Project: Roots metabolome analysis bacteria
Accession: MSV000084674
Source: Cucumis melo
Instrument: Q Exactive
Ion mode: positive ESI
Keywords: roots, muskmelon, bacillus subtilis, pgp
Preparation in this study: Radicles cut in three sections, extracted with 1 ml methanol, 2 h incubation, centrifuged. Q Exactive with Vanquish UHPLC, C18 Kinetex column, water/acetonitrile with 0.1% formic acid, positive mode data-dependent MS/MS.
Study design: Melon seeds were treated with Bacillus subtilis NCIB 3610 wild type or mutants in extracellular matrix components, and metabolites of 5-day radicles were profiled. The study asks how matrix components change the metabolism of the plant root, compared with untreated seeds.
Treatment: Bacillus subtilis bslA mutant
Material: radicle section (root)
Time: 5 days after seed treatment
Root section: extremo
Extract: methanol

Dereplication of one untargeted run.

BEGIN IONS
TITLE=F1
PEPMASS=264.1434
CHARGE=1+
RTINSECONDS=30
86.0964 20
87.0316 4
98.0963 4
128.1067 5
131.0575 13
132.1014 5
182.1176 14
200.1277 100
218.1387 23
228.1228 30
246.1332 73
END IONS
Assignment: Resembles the [M+H]+ spectrum of a known compound (CC(C)(C)C(N)C(=O)OCC(=O)C(O)C(O)C(O)CO, m/z 294.1547); the precursor differs by -CH2O. Formula C11H21NO6, [M+H]+. Treat the relationship as a lead only.
Peak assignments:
246.1332 C11H20NO5+ loss of H2O
228.1228 C11H18NO4+ loss of 2 H2O
218.1387 C10H20NO4+ loss of CH2O2
200.1277 C10H18NO3+ loss of CH2O2 + H2O
182.1176 C10H16NO2+ loss of CH6O4
132.1014 C6H14NO2+ loss of C5H8O4
128.1067 C7H14NO+ loss of C4H8O5
98.0963 C6H12N+ loss of C5H10O6
86.0964 C5H12N+ loss of C6H10O6

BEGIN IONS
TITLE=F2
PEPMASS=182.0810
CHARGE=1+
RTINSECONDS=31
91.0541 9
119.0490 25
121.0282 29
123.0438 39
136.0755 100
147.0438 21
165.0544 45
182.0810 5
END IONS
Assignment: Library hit: Tyrosine; C9H11NO3; [M+H]+; NC(Cc1ccc(O)cc1)C(=O)O. Compound class: Organic acids and derivatives > Carboxylic acids and derivatives.
Peak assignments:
182.0810 C9H12NO3+ precursor
165.0544 C9H9O3+ loss of NH3
147.0438 C9H7O2+ loss of H2O + NH3
136.0755 C8H10NO+ loss of CH2O2
123.0438 C7H7O2+ loss of C2H5NO
119.0490 C8H7O+ loss of CH5NO2
91.0541 C7H7+ loss of C2H5NO3

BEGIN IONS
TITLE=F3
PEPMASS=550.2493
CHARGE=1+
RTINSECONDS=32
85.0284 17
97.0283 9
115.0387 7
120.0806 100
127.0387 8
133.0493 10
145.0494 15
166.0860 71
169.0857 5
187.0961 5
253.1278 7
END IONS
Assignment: Level 4: C24H40NO13+.
Peak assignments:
253.1278 C10H21O7+
187.0961 C9H15O4+
169.0857 C9H13O3+
166.0860 C9H12NO2+
145.0494 C6H9O4+
133.0493 C5H9O4+
127.0387 C6H7O3+
115.0387 C5H7O3+
97.0283 C5H5O2+
85.0284 C4H5O2+

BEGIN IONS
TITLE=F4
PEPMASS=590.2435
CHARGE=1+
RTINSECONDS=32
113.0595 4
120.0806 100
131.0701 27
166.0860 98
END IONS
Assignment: Ion formula C26H40NO14+; adduct and structure open. Likely class: Carboxylic acids and derivatives. Confidence 0.99.
Peak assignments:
166.0860 C9H12NO2+
131.0701 C6H11O3+
120.0806 C8H10N+
113.0595 C6H9O2+

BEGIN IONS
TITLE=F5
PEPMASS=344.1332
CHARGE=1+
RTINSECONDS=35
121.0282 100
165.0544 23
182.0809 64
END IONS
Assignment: Ion C15H22NO8+, likely [M+H]+ of C15H21NO8; structure open. Confidence 0.98.
Candidates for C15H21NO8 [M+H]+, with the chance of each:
0.11 O=C(NCCO)c1ccccc1OC1OC(CO)C(O)C(O)C1O (in silico)
0.89 something else
Peak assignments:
182.0809 C9H12NO3+ loss of C6H10O5
165.0544 C9H9O3+ loss of C6H13NO5
121.0282 C7H5O2+

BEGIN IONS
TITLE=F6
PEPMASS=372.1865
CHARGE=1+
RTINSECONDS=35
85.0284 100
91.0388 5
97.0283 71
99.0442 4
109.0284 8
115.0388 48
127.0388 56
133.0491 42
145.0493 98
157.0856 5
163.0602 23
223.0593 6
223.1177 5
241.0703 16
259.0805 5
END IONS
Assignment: Ion C14H30NO10+, likely [M+NH4]+ of C14H26O10; structure open. Likely class: Organooxygen compounds. Confidence 0.94.
Candidates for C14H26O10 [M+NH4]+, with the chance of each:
0.17 CCCOC1OC(COC2OCC(O)C(O)C2O)C(O)C(O)C1O
0.04 CC(C)OC1OC(COC2OCC(O)C(O)C2O)C(O)C(O)C1O
0.03 CC(C)OC1OC(COC2OCC(O)(CO)C2O)C(O)C(O)C1O
0.76 something else
Peak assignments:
259.0805 C11H15O7+ loss of C3H15NO3
241.0703 C11H13O6+ loss of C3H17NO4
223.1177 C9H19O6+ loss of C5H11NO4
163.0602 C6H11O5+
157.0856 C8H13O3+
145.0493 C6H9O4+
133.0491 C5H9O4+
127.0388 C6H7O3+
115.0388 C5H7O3+
109.0284 C6H5O2+
99.0442 C5H7O2+
97.0283 C5H5O2+
91.0388 C3H7O3+
85.0284 C4H5O2+

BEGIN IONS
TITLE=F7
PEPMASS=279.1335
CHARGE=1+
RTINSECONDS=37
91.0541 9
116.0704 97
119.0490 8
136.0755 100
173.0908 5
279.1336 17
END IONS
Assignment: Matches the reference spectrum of tyrosyl-proline. Formula C14H18N2O4, ion [M+H]+, structure NC(Cc1ccc(O)cc1)C(=O)N1CCCC1C(=O)O. Class: Organic acids and derivatives / Carboxylic acids and derivatives.
Peak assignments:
279.1336 C14H19N2O4+ precursor
136.0755 C8H10NO+ tyrosine immonium
119.0490 C8H7O+ loss of C6H12N2O3
116.0704 C5H10NO2+ loss of C9H9NO2
91.0541 C7H7+ benzyl/tropylium

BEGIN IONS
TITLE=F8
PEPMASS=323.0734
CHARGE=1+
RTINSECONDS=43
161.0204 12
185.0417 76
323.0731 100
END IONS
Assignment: Ion C13H16NaO8+, likely [M+Na]+ of C13H16O8; structure open. Confidence 0.99.
Candidates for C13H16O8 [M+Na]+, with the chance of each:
0.09 1-(4-Hydroxybenzoyl)glucose, O=C(OC1OC(CO)C(O)C(O)C1O)c1ccc(O)cc1
0.05 Benzoic acid + 1O, O-Hex, O=C(O)c1ccccc1OC1OC(CO)C(O)C(O)C1O
0.04 glucosyl salicylate, O=C(OC1OC(CO)C(O)C(O)C1O)c1ccccc1O
0.82 something else
Peak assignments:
323.0731 C13H16NaO8+ precursor
185.0417 C6H10NaO5+ loss of C7H6O3
161.0204 C7H6NaO3+ loss of C6H10O5
